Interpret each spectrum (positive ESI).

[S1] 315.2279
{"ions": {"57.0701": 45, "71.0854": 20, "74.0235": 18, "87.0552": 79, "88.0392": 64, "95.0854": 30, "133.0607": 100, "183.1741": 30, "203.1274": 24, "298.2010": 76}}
Likely formula C16H30N2O4 ([M+H]+, ion C16H31N2O4+). Likely class: Carboxylic acids and derivatives. RT = 6.6 min.
Assigned peaks: m/z 298.2010 C16H28NO4+ loss of NH3; m/z 203.1274 C10H19O4+ loss of C6H12N2; m/z 183.1741 C12H23O+ loss of C4H8N2O3; m/z 133.0607 C4H9N2O3+ loss of C12H22O; m/z 95.0854 C7H11+; m/z 88.0392 C3H6NO2+; m/z 87.0552 C3H7N2O+; m/z 74.0235 C2H4NO2+; m/z 71.0854 C5H11+; m/z 57.0701 C4H9+

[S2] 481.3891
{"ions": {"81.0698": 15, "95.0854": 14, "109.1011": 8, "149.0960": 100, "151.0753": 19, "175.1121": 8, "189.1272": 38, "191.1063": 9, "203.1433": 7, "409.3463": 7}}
Tentative composition C29H53O5+. RT = 6.6 min.
Assigned peaks: m/z 409.3463 C29H45O+ loss of H8O4; m/z 203.1433 C14H19O+; m/z 191.1063 C12H15O2+; m/z 189.1272 C13H17O+; m/z 175.1121 C12H15O+; m/z 151.0753 C9H11O2+; m/z 149.0960 C10H13O+; m/z 109.1011 C8H13+; m/z 95.0854 C7H11+; m/z 81.0698 C6H9+

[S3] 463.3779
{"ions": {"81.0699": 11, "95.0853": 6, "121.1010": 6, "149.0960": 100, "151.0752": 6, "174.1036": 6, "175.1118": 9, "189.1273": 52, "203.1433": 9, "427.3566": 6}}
Likely formula C29H50O4 ([M+H]+, ion C29H51O4+). Likely class: Prenol lipids. RT = 6.7 min.
Assigned peaks: m/z 427.3566 C29H47O2+ loss of 2 H2O; m/z 203.1433 C14H19O+; m/z 189.1273 C13H17O+; m/z 175.1118 C12H15O+; m/z 151.0752 C9H11O2+; m/z 149.0960 C10H13O+; m/z 121.1010 C9H13+; m/z 95.0853 C7H11+; m/z 81.0699 C6H9+
Possible structures for C29H50O4 [M+H]+ (probability): CC1=C(C)C(=O)C(CCC(C)(O)CCCC(C)CCCC(C)CCCC(C)CO)=C(C)C1=O, p=0.06; Cc1c(C)c2c(c(C)c1O)CCC(C)(CCCC(C)CC(O)CC(C)CCCC(C)(C)O)O2, p=0.04; Cc1cc(C)c2c(c1C)OC(C)(CCCC(C)CCCC(C)(O)CCC(O)C(C)(C)O)CC2 (in silico), p=0.04; Cc1c(C)c2c(c(C)c1O)CCC(C)(CCCC(C)CCCC(C)(O)CCCC(C)(C)O)O2, p=0.04; not listed, p=0.82

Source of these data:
Species: Mus musculus
Mass spectrometer: Q Exactive
Project: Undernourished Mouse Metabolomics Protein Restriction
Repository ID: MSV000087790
